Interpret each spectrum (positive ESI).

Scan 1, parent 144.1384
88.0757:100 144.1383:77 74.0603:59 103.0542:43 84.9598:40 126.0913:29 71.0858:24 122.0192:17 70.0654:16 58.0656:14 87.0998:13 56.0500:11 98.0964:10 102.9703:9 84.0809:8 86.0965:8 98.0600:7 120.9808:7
Ion C8H18NO+, likely [M+H]+ of C8H17NO; structure open. Observed at 37 s.
Annotated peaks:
  56.0500 C3H6N+
  58.0656 C3H8N+
  70.0654 C4H8N+
  71.0858 C5H11+
  74.0603 C3H8NO+
  84.0809 C5H10N+
  86.0965 C5H12N+
  88.0757 C4H10NO+
  98.0964 C6H12N+
  144.1383 C8H18NO+ precursor

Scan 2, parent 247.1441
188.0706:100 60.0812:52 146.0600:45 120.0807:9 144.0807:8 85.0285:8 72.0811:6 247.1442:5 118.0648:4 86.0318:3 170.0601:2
[M+H]+ of Hypaphorine (C14H18N2O2); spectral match. C[N+](C)(C)C(Cc1c[nH]c2ccccc12)C(=O)[O-]. Observed at 82 s.
Annotated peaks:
  60.0812 C3H10N+ protonated trimethylamine
  118.0648 C8H8N+ from *c1c[nH]c2ccccc12
  144.0807 C10H10N+
  146.0600 C9H8NO+
  170.0601 C11H8NO+
  188.0706 C11H10NO2+
  247.1442 C14H19N2O2+ precursor

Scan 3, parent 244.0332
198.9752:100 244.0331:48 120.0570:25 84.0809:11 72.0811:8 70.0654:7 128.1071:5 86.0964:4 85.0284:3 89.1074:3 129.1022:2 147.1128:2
Ion C10H15BrNO+, likely [M+H]+ of C10H14BrNO; structure open. Observed at 52 s.
Annotated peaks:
  70.0654 C4H8N+
  72.0811 C4H10N+
  84.0809 C5H10N+
  120.0570 C8H8O+•
  128.1071 C7H14NO+
  198.9752 C8H8BrO+
  244.0331 C10H15BrNO+ precursor
Structure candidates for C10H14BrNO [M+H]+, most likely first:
  2-bromo-4-[2-(dimethylamino)ethyl]phenol, CN(C)CCc1ccc(O)c(Br)c1 (in silico) (12%)
  something else (88%)

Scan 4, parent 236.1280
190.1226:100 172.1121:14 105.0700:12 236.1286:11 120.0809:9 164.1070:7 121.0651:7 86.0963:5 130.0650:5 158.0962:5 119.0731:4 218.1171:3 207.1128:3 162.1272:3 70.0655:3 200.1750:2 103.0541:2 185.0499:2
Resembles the [M+H]+ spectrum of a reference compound (CC(O)CNC(Cc1ccccc1)C(=O)O, m/z 224.1281); the precursor differs by +C. Formula C13H17NO3, [M+H]+. Treat the relationship as a lead only. Observed at 72 s.
Annotated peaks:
  103.0541 C8H7+
  105.0700 C8H9+
  120.0809 C8H10N+
  130.0650 C9H8N+
  172.1121 C12H14N+
  190.1226 C12H16NO+
  218.1171 C13H16NO2+
  236.1286 C13H18NO3+ precursor

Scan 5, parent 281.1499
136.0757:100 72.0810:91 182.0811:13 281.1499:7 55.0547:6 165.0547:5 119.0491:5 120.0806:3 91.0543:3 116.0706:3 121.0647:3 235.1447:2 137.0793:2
[M+H]+ of Val-Tyr (C14H20N2O4); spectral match. CC(C)C(N)C(=O)NC(Cc1ccc(O)cc1)C(=O)O The spectrum does not separate it from Tyrosyl-Valine (CC(C)C(NC(=O)C(N)Cc1ccc(O)cc1)C(=O)O). Observed at 39 s.
Annotated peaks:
  55.0547 C4H7+
  72.0810 C4H10N+
  91.0543 C7H7+
  119.0491 C8H7O+
  136.0757 C8H10NO+
  165.0547 C9H9O3+
  182.0811 C9H12NO3+
  235.1447 C13H19N2O2+
  281.1499 C14H21N2O4+ precursor

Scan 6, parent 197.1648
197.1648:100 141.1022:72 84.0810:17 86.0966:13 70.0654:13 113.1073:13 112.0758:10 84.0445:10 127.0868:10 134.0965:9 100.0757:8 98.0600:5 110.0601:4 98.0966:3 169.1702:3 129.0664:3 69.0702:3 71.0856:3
Best ion formula, uncertain: C11H21N2O+. Observed at 49 s.
Annotated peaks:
  69.0702 C5H9+
  70.0654 C4H8N+
  84.0445 C4H6NO+
  84.0810 C5H10N+
  86.0966 C5H12N+
  98.0600 C5H8NO+
  98.0966 C6H12N+
  100.0757 C5H10NO+
  110.0601 C6H8NO+
  112.0758 C6H10NO+
  113.1073 C6H13N2+
  127.0868 C6H11N2O+
  134.0965 C9H12N+
  141.1022 C7H13N2O+
  169.1702 C10H21N2+
  197.1648 C11H21N2O+ precursor

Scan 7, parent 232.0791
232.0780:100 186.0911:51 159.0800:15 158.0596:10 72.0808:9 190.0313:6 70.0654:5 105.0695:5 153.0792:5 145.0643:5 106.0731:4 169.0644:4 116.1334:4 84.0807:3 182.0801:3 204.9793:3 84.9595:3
The ion is best explained as C13H14NOS+. Observed at 101 s.
Annotated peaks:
  70.0654 C4H8N+
  84.0807 C5H10N+
  105.0695 C8H9+
  145.0643 C10H9O+
  158.0596 C10H8NO+
  159.0800 C11H11O+
  169.0644 C12H9O+
  186.0911 C12H12NO+
  190.0313 C10H8NOS+
  232.0780 C13H14NOS+ precursor

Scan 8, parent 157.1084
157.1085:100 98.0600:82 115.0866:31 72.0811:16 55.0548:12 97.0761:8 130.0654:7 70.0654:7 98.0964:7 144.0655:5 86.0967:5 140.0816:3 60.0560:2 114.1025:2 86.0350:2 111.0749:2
Ion C6H13N4O+, likely [M+H]+ of C6H12N4O; structure open. Observed at 83 s.
Annotated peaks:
  55.0548 C4H7+
  70.0654 C4H8N+
  72.0811 C4H10N+
  86.0967 C5H12N+
  97.0761 C5H9N2+
  98.0600 C5H8NO+
  115.0866 C5H11N2O+
  157.1085 C6H13N4O+ precursor
Structure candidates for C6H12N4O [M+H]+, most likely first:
  N-(diaminomethylidene)pyrrolidine-1-carboxamide, NC(N)=NC(=O)N1CCCC1 (13%)
  CC(C)=COC(=N)N=C(N)N (in silico) (3%)
  something else (84%)

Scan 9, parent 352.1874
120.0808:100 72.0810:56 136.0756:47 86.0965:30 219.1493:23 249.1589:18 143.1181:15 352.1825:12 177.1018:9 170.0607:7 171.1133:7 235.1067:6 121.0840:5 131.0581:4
Ion C17H26N3O5+, likely [M+H]+ of C17H25N3O5; structure open. Observed at 62 s.
Annotated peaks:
  72.0810 C4H10N+
  86.0965 C5H12N+
  120.0808 C8H10N+
  136.0756 C8H10NO+
  143.1181 C7H15N2O+
  170.0607 C11H8NO+
  171.1133 C8H15N2O2+
  177.1018 C10H13N2O+
  219.1493 C13H19N2O+
  249.1589 C14H21N2O2+
  352.1825 C17H26N3O5+ precursor
Structure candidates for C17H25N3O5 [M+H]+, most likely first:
  Val-Ala-Tyr, CC(NC(=O)C(N)C(C)C)C(=O)NC(Cc1ccc(O)cc1)C(=O)O (16%)
  something else (84%)

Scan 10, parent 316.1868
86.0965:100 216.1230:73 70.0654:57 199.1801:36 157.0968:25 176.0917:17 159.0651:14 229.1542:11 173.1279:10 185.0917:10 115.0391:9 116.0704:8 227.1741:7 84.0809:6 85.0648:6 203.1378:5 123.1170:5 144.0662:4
Ion C14H26N3O5+, likely [M+H]+ of C14H25N3O5; structure open. Observed at 81 s.
Annotated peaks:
  70.0654 C4H8N+
  84.0809 C5H10N+
  85.0648 C5H9O+
  86.0965 C5H12N+
  115.0391 C5H7O3+
  116.0704 C5H10NO2+
  123.1170 C9H15+
  144.0662 C6H10NO3+
  157.0968 C7H13N2O2+
  159.0651 C7H11O4+
  173.1279 C8H17N2O2+
  176.0917 C7H14NO4+
  185.0917 C8H13N2O3+
  199.1801 C11H23N2O+
  216.1230 C10H18NO4+
  229.1542 C11H21N2O3+
Structure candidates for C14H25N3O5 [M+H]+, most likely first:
  Ser-Pro-Ile, CCC(C)C(NC(=O)C1CCCN1C(=O)C(N)CO)C(=O)O (7%)
  Ser-Pro-Leu, CC(C)CC(NC(=O)C1CCCN1C(=O)C(N)CO)C(=O)O (5%)
  something else (88%)

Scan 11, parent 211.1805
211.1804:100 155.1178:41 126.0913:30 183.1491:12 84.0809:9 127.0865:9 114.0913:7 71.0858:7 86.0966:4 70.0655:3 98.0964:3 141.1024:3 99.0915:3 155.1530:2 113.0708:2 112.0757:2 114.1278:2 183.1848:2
Ion formula C12H23N2O+; adduct and structure open. Observed at 87 s.
Annotated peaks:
  70.0655 C4H8N+
  71.0858 C5H11+
  84.0809 C5H10N+
  86.0966 C5H12N+
  98.0964 C6H12N+
  99.0915 C5H11N2+
  112.0757 C6H10NO+
  113.0708 C5H9N2O+
  114.0913 C6H12NO+
  114.1278 C7H16N+
  126.0913 C7H12NO+
  127.0865 C6H11N2O+
  141.1024 C7H13N2O+
  155.1178 C8H15N2O+
  183.1491 C10H19N2O+
  183.1848 C11H23N2+
  211.1804 C12H23N2O+ precursor

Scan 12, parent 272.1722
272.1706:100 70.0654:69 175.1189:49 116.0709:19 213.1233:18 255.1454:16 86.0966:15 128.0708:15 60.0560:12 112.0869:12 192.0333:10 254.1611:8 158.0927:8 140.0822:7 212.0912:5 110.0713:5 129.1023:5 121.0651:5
Ion C11H22N5O3+, likely [M+H]+ of C11H21N5O3; structure open. Likely class: Carboxylic acids and derivatives. Observed at 104 s.
Annotated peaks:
  70.0654 C4H8N+
  86.0966 C5H12N+
  110.0713 C5H8N3+
  112.0869 C5H10N3+
  116.0709 C5H10NO2+
  121.0651 C8H9O+
  128.0708 C6H10NO2+
  129.1023 C6H13N2O+
  140.0822 C6H10N3O+
  158.0927 C6H12N3O2+
  175.1189 C6H15N4O2+
  213.1233 C10H17N2O3+
  254.1611 C11H20N5O2+
  255.1454 C11H19N4O3+
  272.1706 C11H22N5O3+ precursor
Structure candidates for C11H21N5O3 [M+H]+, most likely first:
  NC(N)=NCCCC(N)C(=O)N1CCCC1C(=O)O (22%)
  Prolylarginine, N=C(N)NCCCC(NC(=O)C1CCCN1)C(=O)O (7%)
  something else (71%)

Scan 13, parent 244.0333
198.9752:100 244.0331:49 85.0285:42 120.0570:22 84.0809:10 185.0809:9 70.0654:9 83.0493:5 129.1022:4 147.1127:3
Ion C10H15BrNO+, likely [M+H]+ of C10H14BrNO; structure open. Observed at 74 s.
Annotated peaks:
  70.0654 C4H8N+
  83.0493 C5H7O+
  84.0809 C5H10N+
  120.0570 C8H8O+•
  198.9752 C8H8BrO+
  244.0331 C10H15BrNO+ precursor
Structure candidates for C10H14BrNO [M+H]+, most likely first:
  2-bromo-4-[2-(dimethylamino)ethyl]phenol, CN(C)CCc1ccc(O)c(Br)c1 (in silico) (12%)
  something else (88%)

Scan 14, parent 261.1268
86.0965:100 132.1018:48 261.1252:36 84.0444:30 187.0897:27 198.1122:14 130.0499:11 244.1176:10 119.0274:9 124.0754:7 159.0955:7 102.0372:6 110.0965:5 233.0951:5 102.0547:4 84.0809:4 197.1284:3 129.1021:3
Ion formula C11H21N2O3S+; adduct and structure open. Likely class: Carboxylic acids and derivatives. Observed at 57 s.
Annotated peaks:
  84.0444 C4H6NO+
  84.0809 C5H10N+
  86.0965 C5H12N+
  102.0372 C4H8NS+
  102.0547 C4H8NO2+
  110.0965 C7H12N+
  119.0274 C3H7N2OS+
  124.0754 C7H10NO+
  130.0499 C5H8NO3+
  132.1018 C6H14NO2+
  159.0955 C7H15N2S+
  187.0897 C8H15N2OS+
  198.1122 C10H16NO3+
  233.0951 C9H17N2O3S+
  261.1252 C11H21N2O3S+ precursor

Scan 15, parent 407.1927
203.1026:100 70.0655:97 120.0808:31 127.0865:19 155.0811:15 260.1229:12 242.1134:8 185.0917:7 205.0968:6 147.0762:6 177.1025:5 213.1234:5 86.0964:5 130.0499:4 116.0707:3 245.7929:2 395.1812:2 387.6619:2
Ion C19H27N4O6+, likely [M+H]+ of C19H26N4O6; structure open. Likely class: Polypeptides. Observed at 88 s.
Annotated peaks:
  70.0655 C4H8N+
  86.0964 C5H12N+
  120.0808 C8H10N+
  127.0865 C6H11N2O+
  147.0762 C5H11N2O3+
  155.0811 C7H11N2O2+
  177.1025 C10H13N2O+
  185.0917 C8H13N2O3+
  203.1026 C8H15N2O4+
  205.0968 C11H13N2O2+
  213.1234 C10H17N2O3+
  242.1134 C10H16N3O4+
Structure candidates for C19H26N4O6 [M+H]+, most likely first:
  NCC(=O)NC(Cc1ccccc1)C(=O)N1CCCC1C(=O)NC(CO)C(=O)O (in silico) (22%)
  something else (78%)

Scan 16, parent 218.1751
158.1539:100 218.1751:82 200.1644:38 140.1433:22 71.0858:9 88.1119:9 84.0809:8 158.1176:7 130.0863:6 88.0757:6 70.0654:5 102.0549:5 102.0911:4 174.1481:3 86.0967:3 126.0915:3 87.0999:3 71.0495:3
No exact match. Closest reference: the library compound, CCCCCCCNC(CO)C(=O)O ([M+H]+ 204.1594), shifted by +14.0157 (+CH2). Likely C11H23NO3, observed as [M+H]+. Suggests one more CH2 (methylated form or homolog). The formula is firmer than the structure. Observed at 79 s.
Annotated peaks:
  70.0654 C4H8N+
  71.0858 C5H11+
  84.0809 C5H10N+
  88.0757 C4H10NO+
  102.0549 C4H8NO2+
  140.1433 C9H18N+
  158.1539 C9H20NO+
  200.1644 C11H22NO2+
  218.1751 C11H24NO3+ precursor

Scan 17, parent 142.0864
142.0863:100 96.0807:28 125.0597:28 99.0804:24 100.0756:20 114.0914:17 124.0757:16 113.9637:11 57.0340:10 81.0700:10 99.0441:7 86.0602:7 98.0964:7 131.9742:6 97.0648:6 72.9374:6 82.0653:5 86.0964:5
Ion formula C7H12NO2+; adduct and structure open. Observed at 37 s.
Annotated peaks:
  57.0340 C3H5O+
  81.0700 C6H9+
  82.0653 C5H8N+
  86.0602 C4H8NO+
  86.0964 C5H12N+
  96.0807 C6H10N+
  97.0648 C6H9O+
  98.0964 C6H12N+
  99.0441 C5H7O2+
  99.0804 C6H11O+
  100.0756 C5H10NO+
  114.0914 C6H12NO+
  124.0757 C7H10NO+
  125.0597 C7H9O2+
  142.0863 C7H12NO2+ precursor

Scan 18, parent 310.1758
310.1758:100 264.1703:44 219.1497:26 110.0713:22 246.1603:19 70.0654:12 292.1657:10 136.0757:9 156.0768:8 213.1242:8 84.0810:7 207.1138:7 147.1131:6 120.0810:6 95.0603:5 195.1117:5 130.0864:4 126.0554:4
Ion formula C15H24N3O4+; adduct and structure open. Observed at 52 s.
Annotated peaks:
  70.0654 C4H8N+
  84.0810 C5H10N+
  95.0603 C5H7N2+
  110.0713 C5H8N3+
  120.0810 C8H10N+
  126.0554 C6H8NO2+
  130.0864 C6H12NO2+
  136.0757 C8H10NO+
  147.1131 C6H15N2O2+
  156.0768 C6H10N3O2+
  213.1242 C10H17N2O3+
  219.1497 C13H19N2O+
  246.1603 C14H20N3O+
  264.1703 C14H22N3O2+
  292.1657 C15H22N3O3+
  310.1758 C15H24N3O4+ precursor

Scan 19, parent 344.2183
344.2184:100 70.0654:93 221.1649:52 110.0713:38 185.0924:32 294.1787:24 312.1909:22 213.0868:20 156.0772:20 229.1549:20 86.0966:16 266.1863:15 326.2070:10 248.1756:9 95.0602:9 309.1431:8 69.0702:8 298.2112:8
Ion C16H30N3O5+, likely [M+H]+ of C16H29N3O5; structure open. Observed at 85 s.
Annotated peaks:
  69.0702 C5H9+
  70.0654 C4H8N+
  86.0966 C5H12N+
  95.0602 C5H7N2+
  110.0713 C5H8N3+
  156.0772 C6H10N3O2+
  185.0924 C8H13N2O3+
  213.0868 C9H13N2O4+
  221.1649 C13H21N2O+
  229.1549 C11H21N2O3+
  248.1756 C14H22N3O+
  266.1863 C14H24N3O2+
  312.1909 C15H26N3O4+
  326.2070 C16H28N3O4+
  344.2184 C16H30N3O5+ precursor

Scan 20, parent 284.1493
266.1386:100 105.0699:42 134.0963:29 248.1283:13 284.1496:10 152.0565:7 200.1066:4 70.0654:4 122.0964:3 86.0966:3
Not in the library, but it fragments like a known compound (OCC(O)C(O)C(O)C(CO)NCCc1ccccc1) offset by -2.0157 = -H2. Formula C14H21NO5, [M+H]+. Reads as two fewer hydrogens (one more ring or double bond). The link is tentative. Observed at 39 s.
Annotated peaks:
  105.0699 C8H9+
  122.0964 C8H12N+
  134.0963 C9H12N+
  248.1283 C14H18NO3+
  266.1386 C14H20NO4+
  284.1496 C14H22NO5+ precursor

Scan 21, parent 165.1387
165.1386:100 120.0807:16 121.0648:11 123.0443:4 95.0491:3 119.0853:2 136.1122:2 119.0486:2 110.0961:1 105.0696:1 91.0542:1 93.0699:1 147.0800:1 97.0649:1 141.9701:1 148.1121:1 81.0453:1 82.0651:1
Ion C10H17N2+, likely [M+H]+ of C10H16N2; structure open. Observed at 66 s.
Annotated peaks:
  81.0453 C4H5N2+
  82.0651 C5H8N+
  91.0542 C7H7+
  93.0699 C7H9+
  105.0696 C8H9+
  110.0961 C7H12N+
  119.0853 C9H11+
  120.0807 C8H10N+
  136.1122 C9H14N+
  148.1121 C10H14N+
  165.1386 C10H17N2+ precursor

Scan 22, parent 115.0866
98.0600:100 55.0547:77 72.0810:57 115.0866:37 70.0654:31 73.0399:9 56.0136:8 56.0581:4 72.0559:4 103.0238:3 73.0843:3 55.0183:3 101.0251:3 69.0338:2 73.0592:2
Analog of 5,6-dihydro thymine (CC1CN=C(O)N=C1O); mass difference -13.9793, +H2 -O. Likely C5H10N2O, observed as [M+H]+. Most simply a carbonyl reduced to CH2, position undetermined. Treat the relationship as a lead only. Observed at 17 s.
Annotated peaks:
  55.0547 C4H7+
  56.0136 C2H2NO+
  69.0338 C4H5O+
  70.0654 C4H8N+
  72.0810 C4H10N+
  73.0399 C2H5N2O+
  98.0600 C5H8NO+
  115.0866 C5H11N2O+ precursor

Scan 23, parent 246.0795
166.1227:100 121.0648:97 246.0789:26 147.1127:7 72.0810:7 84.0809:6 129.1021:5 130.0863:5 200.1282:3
Ion C10H16NO4S+, likely [M+H]+ of C10H15NO4S; structure open. Likely class: Organic sulfuric acids and derivatives. Observed at 26 s.
Annotated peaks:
  72.0810 C4H10N+
  84.0809 C5H10N+
  121.0648 C8H9O+
  130.0863 C6H12NO2+
  166.1227 C10H16NO+
  246.0789 C10H16NO4S+ precursor
Structure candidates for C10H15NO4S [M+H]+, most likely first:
  CN(C)CCc1ccc(OS(=O)(=O)O)cc1 (in silico) (15%)
  CN(C)CCc1cccc(OS(=O)(=O)O)c1 (in silico) (8%)
  something else (77%)

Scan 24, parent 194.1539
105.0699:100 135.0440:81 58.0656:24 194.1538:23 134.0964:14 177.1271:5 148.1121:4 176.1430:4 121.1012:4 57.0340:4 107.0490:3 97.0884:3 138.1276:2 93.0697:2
Ion formula C12H20NO+; adduct and structure open. Observed at 90 s.
Annotated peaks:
  58.0656 C3H8N+
  105.0699 C8H9+
  134.0964 C9H12N+
  177.1271 C12H17O+
  194.1538 C12H20NO+ precursor
Structure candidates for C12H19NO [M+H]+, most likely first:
  CCC(=O)C1=CCCCN2CCCC12 (in silico) (13%)
  CCC(=O)C1=CCCC2NC1CC2C (in silico) (4%)
  something else (83%)

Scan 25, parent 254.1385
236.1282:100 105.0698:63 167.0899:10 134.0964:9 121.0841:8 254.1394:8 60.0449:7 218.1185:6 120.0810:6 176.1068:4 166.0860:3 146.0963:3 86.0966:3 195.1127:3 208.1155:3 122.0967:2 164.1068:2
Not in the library, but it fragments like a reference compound (OCC(O)C(O)C(O)CNCCc1ccccc1) offset by -2.0157 = -H2. That gives C13H19NO4 ([M+H]+). Most simply two fewer hydrogens (one more ring or double bond), position undetermined. The link is tentative. Observed at 48 s.
Annotated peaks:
  105.0698 C8H9+
  120.0810 C8H10N+
  122.0967 C8H12N+
  134.0964 C9H12N+
  146.0963 C10H12N+
  164.1068 C10H14NO+
  218.1185 C13H16NO2+
  236.1282 C13H18NO3+
  254.1394 C13H20NO4+ precursor

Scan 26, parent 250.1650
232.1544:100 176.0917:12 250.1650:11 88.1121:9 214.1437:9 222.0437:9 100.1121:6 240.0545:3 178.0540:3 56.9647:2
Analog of *NC(C=O)C(O)C(O)C(O)CO with * = one 10:1 alkyl chain; mass difference -68.0626, -C5H8. So [M+H]+ of C11H23NO5. The scaffold is a hypothesis. Observed at 27 s.
Annotated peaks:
  88.1121 C5H14N+
  100.1121 C6H14N+
  176.0917 C7H14NO4+
  214.1437 C11H20NO3+
  232.1544 C11H22NO4+
  250.1650 C11H24NO5+ precursor

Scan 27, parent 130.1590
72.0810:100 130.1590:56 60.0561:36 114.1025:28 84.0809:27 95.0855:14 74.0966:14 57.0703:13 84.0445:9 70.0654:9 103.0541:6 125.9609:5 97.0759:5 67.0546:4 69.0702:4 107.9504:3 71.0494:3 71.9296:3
Ion formula C8H20N+; adduct and structure open. Likely class: Organonitrogen compounds. Observed at 75 s.
Annotated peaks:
  57.0703 C4H9+
  69.0702 C5H9+
  72.0810 C4H10N+
  74.0966 C4H12N+
  130.1590 C8H20N+ precursor

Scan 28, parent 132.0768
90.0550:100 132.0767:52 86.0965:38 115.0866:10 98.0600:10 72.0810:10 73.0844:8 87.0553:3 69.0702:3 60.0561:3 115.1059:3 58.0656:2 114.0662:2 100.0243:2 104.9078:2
Creatine, CN(CC(=O)O)C(=N)N; C4H9N3O2, [M+H]+. No standard was run. Likely class: Carboxylic acids and derivatives. Observed at 19 s.
Annotated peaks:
  90.0550 C3H8NO2+
  132.0767 C4H10N3O2+ precursor
Structure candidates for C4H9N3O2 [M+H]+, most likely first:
  Creatine, CN(CC(=O)O)C(=N)N (92%)
  something else (8%)

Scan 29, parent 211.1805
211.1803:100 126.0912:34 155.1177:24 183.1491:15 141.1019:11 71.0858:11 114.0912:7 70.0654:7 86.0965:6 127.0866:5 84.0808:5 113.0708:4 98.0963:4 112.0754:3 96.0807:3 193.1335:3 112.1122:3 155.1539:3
Ion formula C12H23N2O+; adduct and structure open. Observed at 64 s.
Annotated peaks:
  70.0654 C4H8N+
  71.0858 C5H11+
  84.0808 C5H10N+
  86.0965 C5H12N+
  96.0807 C6H10N+
  98.0963 C6H12N+
  112.0754 C6H10NO+
  112.1122 C7H14N+
  113.0708 C5H9N2O+
  114.0912 C6H12NO+
  126.0912 C7H12NO+
  127.0866 C6H11N2O+
  141.1019 C7H13N2O+
  155.1177 C8H15N2O+
  155.1539 C9H19N2+
  183.1491 C10H19N2O+
  211.1803 C12H23N2O+ precursor

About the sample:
Source given for the study: environmental samples
MS platform: Q Exactive
Method: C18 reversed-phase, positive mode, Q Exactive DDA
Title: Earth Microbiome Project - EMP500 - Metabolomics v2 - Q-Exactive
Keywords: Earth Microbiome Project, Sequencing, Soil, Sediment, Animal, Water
